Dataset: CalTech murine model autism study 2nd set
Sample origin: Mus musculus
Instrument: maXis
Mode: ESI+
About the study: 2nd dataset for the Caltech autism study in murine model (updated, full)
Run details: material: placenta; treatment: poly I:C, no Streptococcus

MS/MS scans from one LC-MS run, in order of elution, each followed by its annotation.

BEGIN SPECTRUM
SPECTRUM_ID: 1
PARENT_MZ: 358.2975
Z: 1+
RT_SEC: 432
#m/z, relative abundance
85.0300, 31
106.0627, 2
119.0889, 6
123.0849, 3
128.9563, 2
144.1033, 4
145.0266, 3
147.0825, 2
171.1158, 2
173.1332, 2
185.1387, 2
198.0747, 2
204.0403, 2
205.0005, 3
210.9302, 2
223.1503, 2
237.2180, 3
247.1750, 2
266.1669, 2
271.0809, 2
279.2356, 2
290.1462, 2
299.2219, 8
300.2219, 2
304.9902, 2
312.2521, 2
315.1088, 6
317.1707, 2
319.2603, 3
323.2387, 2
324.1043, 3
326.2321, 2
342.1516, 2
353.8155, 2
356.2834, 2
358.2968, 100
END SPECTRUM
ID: Peaks explained: 173.1332 C13H17+, 144.1033 C7H14NO2+. Level 3: CAR 13:0 | C20H39NO4 | [M+H]+.

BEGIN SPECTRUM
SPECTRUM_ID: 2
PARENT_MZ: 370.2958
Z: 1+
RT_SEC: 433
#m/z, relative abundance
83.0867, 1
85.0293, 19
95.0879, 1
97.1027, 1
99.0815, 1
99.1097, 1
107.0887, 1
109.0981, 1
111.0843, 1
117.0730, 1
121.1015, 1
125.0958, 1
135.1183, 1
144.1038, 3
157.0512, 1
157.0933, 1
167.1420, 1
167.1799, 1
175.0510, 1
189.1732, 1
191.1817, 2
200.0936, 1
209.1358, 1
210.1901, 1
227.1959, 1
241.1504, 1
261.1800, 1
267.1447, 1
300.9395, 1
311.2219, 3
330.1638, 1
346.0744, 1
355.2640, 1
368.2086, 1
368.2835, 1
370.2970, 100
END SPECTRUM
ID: Assigned ions: 99.0815 C6H11O+, 85.0293 C4H5O2+, 83.0867 C6H11+. Level 3: CAR 14:1 | C21H39NO4 | [M+H]+. Double-bond position and branching are not determined.

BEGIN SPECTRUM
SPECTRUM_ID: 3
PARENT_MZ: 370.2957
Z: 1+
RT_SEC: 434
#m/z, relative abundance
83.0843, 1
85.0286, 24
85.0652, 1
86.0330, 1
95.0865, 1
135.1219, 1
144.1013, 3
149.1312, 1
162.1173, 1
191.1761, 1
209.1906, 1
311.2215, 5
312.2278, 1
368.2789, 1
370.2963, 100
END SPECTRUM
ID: Assigned ions: 209.1906 C14H25O+, 85.0286 C4H5O2+. [M+H]+ of CAR 14:1, C21H39NO4 (rule-based lipid annotation). The chain is known only by its carbons and double bonds.

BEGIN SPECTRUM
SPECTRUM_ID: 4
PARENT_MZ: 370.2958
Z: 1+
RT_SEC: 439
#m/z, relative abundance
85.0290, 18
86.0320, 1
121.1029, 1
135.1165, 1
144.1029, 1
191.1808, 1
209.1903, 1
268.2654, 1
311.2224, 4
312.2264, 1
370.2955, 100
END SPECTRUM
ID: Peaks explained: 311.2224 C18H31O4+, 85.0290 C4H5O2+. Fragments are those of a acylcarnitine. Mass fits CAR 14:1, C21H39NO4, as [M+H]+. Double-bond position and branching are not determined.

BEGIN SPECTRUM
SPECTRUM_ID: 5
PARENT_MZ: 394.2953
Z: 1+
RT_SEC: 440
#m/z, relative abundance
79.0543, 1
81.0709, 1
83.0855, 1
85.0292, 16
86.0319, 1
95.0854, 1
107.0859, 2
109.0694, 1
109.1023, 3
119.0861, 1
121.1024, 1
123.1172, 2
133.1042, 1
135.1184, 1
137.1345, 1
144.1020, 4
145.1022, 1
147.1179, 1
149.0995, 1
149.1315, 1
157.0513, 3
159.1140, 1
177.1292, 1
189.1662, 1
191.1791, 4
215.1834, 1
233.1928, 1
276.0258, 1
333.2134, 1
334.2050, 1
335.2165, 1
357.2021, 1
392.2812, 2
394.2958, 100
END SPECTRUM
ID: Assigned ions: 144.1020 C7H14NO2+, 85.0292 C4H5O2+. Composition C23H40NO4+; not identified further. Class: Fatty Acyls. Estimated probability 1.00.

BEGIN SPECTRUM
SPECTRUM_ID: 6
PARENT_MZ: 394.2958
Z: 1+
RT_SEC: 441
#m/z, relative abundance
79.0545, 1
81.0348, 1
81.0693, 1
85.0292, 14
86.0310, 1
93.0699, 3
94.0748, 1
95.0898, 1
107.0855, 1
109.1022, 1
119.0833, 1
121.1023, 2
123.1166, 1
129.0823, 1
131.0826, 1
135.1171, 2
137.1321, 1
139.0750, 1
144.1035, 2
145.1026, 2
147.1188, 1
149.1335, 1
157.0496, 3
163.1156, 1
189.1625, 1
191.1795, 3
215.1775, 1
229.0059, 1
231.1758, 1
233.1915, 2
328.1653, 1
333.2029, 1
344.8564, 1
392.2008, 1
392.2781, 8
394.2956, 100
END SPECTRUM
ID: Peaks explained: 191.1795 C14H23+, 85.0292 C4H5O2+. Composition C23H40NO4+; not identified further. Class: Fatty Acyls. Estimated probability 1.00.

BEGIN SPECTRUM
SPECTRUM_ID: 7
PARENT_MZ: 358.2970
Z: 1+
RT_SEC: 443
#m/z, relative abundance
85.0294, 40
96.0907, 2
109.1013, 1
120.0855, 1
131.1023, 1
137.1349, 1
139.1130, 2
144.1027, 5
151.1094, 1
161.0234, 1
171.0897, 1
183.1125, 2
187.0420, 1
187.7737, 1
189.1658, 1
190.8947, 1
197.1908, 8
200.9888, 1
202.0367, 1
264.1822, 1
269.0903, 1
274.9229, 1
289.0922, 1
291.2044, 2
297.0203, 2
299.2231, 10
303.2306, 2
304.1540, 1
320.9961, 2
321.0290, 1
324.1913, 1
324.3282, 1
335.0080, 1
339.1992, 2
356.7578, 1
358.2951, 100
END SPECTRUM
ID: Fragments: 299.2231 C17H31O4+, 85.0294 C4H5O2+. CAR 13:0, C20H39NO4, [M+H]+; acylcarnitine by its class-specific fragments.

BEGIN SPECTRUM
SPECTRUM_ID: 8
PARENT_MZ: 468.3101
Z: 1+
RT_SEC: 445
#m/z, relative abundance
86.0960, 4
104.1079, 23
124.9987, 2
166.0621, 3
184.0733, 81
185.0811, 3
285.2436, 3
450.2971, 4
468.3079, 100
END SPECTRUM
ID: Fragment formulas: 184.0733 C5H15NO4P+, 104.1079 C5H14NO+, 86.0960 C5H12N+. Fragments are those of a lysophosphatidylcholine. Mass fits LPC 14:0, C22H46NO7P, as [M+H]+. Branching and the place of the chain on the backbone are not determined.

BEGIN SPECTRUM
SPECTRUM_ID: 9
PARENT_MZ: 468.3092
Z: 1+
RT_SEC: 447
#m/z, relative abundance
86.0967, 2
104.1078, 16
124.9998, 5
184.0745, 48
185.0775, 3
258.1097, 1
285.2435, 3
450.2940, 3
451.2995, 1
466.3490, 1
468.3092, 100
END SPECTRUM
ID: Fragment formulas: 184.0745 C5H15NO4P+, 124.9998 C2H6O4P+, 104.1078 C5H14NO+. Level 3: LPC 14:0 | C22H46NO7P | [M+H]+. Branching and the place of the chain on the backbone are not determined.

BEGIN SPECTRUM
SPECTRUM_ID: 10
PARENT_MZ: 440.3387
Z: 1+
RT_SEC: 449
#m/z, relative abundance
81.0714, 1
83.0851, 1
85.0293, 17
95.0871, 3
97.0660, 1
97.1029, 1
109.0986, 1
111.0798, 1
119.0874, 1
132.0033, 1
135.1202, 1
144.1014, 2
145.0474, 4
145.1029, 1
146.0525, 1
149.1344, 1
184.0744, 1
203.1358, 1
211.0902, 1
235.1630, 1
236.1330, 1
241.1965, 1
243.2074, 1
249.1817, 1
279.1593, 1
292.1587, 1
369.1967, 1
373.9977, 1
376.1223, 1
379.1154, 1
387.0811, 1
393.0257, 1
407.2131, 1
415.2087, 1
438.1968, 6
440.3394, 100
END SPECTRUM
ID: Main product ions: 145.1029 C11H13+, 85.0293 C4H5O2+, 83.0851 C6H11+. Fragments are those of a acylcarnitine. Mass fits CAR 18:2;O, C25H45NO5, as [M+H]+.

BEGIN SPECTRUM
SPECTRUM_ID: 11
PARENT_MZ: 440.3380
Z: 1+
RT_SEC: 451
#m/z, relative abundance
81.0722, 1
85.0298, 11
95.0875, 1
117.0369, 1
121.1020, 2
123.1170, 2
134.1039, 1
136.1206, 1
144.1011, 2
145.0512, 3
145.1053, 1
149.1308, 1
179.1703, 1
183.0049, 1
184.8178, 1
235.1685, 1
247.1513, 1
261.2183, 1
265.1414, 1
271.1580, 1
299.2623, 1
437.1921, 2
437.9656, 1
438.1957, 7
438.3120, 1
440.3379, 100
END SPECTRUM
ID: Peaks explained: 145.0512 C6H9O4+, 85.0298 C4H5O2+. Lipid: CAR 18:2;O (C25H45NO5, [M+H]+). The places of the oxygens and of any double bond are not determined.

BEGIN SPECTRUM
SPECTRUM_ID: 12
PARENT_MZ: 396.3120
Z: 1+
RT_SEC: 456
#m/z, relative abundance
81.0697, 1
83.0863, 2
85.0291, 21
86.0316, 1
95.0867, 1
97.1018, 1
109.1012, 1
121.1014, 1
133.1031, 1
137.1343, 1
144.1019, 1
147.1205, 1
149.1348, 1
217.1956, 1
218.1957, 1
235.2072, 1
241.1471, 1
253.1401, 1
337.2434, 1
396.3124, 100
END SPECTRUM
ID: Assigned ions: 144.1019 C7H14NO2+, 121.1014 C9H13+, 109.1012 C8H13+, 95.0867 C7H11+, 85.0291 C4H5O2+, 83.0863 C6H11+. Composition C23H42NO4+; not identified further. Class: Fatty Acyls. Estimated probability 1.00.
